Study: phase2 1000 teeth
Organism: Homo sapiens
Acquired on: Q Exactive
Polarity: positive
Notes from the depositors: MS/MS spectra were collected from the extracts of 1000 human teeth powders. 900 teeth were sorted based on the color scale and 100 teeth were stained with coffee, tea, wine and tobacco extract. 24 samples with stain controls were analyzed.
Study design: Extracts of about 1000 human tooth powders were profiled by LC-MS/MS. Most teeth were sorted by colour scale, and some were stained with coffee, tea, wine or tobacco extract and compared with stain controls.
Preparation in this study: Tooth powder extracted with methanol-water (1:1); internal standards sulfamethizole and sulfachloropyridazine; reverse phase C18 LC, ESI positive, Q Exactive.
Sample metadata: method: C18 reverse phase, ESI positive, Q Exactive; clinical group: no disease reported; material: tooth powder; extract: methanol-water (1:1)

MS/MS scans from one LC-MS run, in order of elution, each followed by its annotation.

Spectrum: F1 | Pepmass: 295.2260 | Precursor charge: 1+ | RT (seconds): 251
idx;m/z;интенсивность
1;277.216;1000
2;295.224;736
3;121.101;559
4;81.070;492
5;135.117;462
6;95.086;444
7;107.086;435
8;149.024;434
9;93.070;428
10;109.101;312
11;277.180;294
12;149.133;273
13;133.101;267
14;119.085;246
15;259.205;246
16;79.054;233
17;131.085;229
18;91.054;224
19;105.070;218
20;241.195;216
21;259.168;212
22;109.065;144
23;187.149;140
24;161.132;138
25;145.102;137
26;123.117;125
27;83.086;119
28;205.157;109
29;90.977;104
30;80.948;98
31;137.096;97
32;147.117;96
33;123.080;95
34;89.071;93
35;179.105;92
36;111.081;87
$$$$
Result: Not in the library, but it fragments like FA 18:4 offset by +18.0106 = +H2O. That gives C18H31O3+. The link is tentative.
Peak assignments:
- 79.054 C6H7+
- 81.070 C6H9+
- 83.086 C6H11+
- 91.054 C7H7+
- 93.070 C7H9+
- 95.086 C7H11+
- 105.070 C8H9+ (loss of C10H22O3)
- 107.086 C8H11+ (loss of C10H20O3)
- 109.065 C7H9O+ (loss of C11H22O2)
- 109.101 C8H13+ (loss of C10H18O3)
- 111.081 C7H11O+ (loss of C11H20O2)
- 119.085 C9H11+ (loss of C9H20O3)
- 121.101 C9H13+ (loss of C9H18O3)
- 123.080 C8H11O+ (loss of C10H20O2)
- 123.117 C9H15+ (loss of C9H16O3)
- 133.101 C10H13+ (loss of C8H18O3)
- 135.117 C10H15+ (loss of C8H16O3)
- 137.096 C9H13O+ (loss of C9H18O2)
- 145.102 C11H13+ (loss of C7H18O3)
- 147.117 C11H15+ (loss of C7H16O3)
- 149.133 C11H17+ (loss of C7H14O3)
- 161.132 C12H17+ (loss of C6H14O3)
- 241.195 C18H25+ (loss of 3 H2O)
- 259.205 C18H27O+ (loss of 2 H2O)
- 277.216 C18H29O2+ (loss of H2O)
- 295.224 C18H31O3+ precursor

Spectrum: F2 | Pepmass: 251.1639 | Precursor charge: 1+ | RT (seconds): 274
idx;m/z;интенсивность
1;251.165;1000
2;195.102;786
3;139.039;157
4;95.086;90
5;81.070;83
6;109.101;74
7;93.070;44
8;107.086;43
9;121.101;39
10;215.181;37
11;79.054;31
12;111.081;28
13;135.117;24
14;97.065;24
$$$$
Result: The ion is C15H23O3+. Estimated probability 1.00.
Peak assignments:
- 81.070 C6H9+ (loss of C9H14O3)
- 93.070 C7H9+ (loss of C8H14O3)
- 95.086 C7H11+ (loss of C8H12O3)
- 107.086 C8H11+ (loss of C7H12O3)
- 109.101 C8H13+ (loss of C7H10O3)
- 121.101 C9H13+ (loss of C6H10O3)
- 139.039 C7H7O3+ (loss of C8H16)
- 195.102 C11H15O3+ (loss of C4H8)
- 251.165 C15H23O3+ precursor

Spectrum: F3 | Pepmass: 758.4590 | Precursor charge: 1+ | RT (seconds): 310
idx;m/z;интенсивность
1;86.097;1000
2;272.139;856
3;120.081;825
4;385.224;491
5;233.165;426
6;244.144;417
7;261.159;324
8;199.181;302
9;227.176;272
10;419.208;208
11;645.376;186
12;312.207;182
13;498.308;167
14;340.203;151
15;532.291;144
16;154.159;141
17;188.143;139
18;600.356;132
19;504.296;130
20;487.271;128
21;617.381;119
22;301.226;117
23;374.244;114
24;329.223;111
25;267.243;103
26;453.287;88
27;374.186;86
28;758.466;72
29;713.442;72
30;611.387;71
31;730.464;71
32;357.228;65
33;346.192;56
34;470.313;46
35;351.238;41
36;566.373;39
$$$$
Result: Likely formula C42H59N7O6 ([M+H]+, ion C42H60N7O6+). Class: Carboxylic acids and derivatives. Estimated probability 0.99.
Peak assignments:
- 86.097 C5H12N+
- 120.081 C8H10N+
- 154.159 C10H20N+
- 188.143 C13H18N+
- 199.181 C11H23N2O+
- 227.176 C12H23N2O2+
- 233.165 C14H21N2O+
- 244.144 C14H18N3O+
- 261.159 C15H21N2O2+
- 267.243 C16H31N2O+
- 272.139 C15H18N3O2+
- 312.207 C19H26N3O+
- 329.223 C20H29N2O2+
- 340.203 C20H26N3O2+
- 346.192 C22H24N3O+
- 351.238 C18H31N4O3+
- 374.186 C23H24N3O2+
- 374.244 C21H32N3O3+
- 385.224 C21H29N4O3+
- 419.208 C24H27N4O3+
- 470.313 C26H40N5O3+
- 487.271 C29H35N4O3+
- 498.308 C27H40N5O4+
- 504.296 C29H38N5O3+
- 532.291 C30H38N5O4+
- 645.376 C36H49N6O5+ (loss of C6H11NO)
- 713.442 C41H57N6O5+ (loss of CH3NO)
- 730.464 C41H60N7O5+ (loss of CO)
- 758.466 C42H60N7O6+ precursor

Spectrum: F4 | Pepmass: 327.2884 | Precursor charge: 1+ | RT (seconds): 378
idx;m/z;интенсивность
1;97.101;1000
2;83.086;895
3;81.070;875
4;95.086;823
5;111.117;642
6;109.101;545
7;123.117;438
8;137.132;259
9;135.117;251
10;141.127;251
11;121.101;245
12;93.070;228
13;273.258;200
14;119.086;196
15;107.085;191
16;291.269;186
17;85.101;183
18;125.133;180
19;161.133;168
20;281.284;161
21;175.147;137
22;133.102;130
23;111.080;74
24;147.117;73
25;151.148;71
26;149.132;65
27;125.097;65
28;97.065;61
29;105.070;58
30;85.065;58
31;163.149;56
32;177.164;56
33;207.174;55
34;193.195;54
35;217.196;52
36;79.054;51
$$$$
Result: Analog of FA 20:2; mass difference +18.0106, +H2O. That gives C20H39O3+. Most simply water added: a hydrated form, or a less dehydrated ion of the same compound, position undetermined. The link is tentative.
Peak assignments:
- 79.054 C6H7+
- 81.070 C6H9+
- 83.086 C6H11+
- 85.065 C5H9O+
- 85.101 C6H13+
- 93.070 C7H9+
- 95.086 C7H11+
- 97.065 C6H9O+
- 97.101 C7H13+
- 105.070 C8H9+
- 107.085 C8H11+
- 109.101 C8H13+
- 111.080 C7H11O+
- 111.117 C8H15+
- 119.086 C9H11+
- 121.101 C9H13+
- 123.117 C9H15+
- 125.097 C8H13O+
- 133.102 C10H13+ (loss of C10H26O3)
- 135.117 C10H15+ (loss of C10H24O3)
- 137.132 C10H17+ (loss of C10H22O3)
- 141.127 C9H17O+ (loss of C11H22O2)
- 147.117 C11H15+ (loss of C9H24O3)
- 149.132 C11H17+ (loss of C9H22O3)
- 151.148 C11H19+ (loss of C9H20O3)
- 161.133 C12H17+ (loss of C8H22O3)
- 163.149 C12H19+ (loss of C8H20O3)
- 175.147 C13H19+ (loss of C7H20O3)
- 177.164 C13H21+ (loss of C7H18O3)
- 273.258 C20H33+ (loss of 3 H2O)
- 291.269 C20H35O+ (loss of 2 H2O)

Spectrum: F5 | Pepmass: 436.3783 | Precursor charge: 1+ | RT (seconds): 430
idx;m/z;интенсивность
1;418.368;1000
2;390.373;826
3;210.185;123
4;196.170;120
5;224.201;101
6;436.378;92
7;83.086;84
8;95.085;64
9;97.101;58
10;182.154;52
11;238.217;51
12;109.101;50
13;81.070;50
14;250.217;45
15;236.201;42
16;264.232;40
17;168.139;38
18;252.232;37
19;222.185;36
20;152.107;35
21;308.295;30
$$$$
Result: Likely formula C27H49NO3 ([M+H]+, ion C27H50NO3+). Estimated probability 0.92.
Peak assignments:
- 81.070 C6H9+
- 83.086 C6H11+
- 95.085 C7H11+
- 97.101 C7H13+
- 109.101 C8H13+
- 182.154 C11H20NO+
- 196.170 C12H22NO+
- 210.185 C13H24NO+
- 224.201 C14H26NO+
- 236.201 C15H26NO+
- 238.217 C15H28NO+ (loss of C12H22O2)
- 250.217 C16H28NO+ (loss of C11H22O2)
- 264.232 C17H30NO+ (loss of C10H20O2)
- 390.373 C26H48NO+ (loss of CH2O2)
- 418.368 C27H48NO2+ (loss of H2O)
- 436.378 C27H50NO3+ precursor
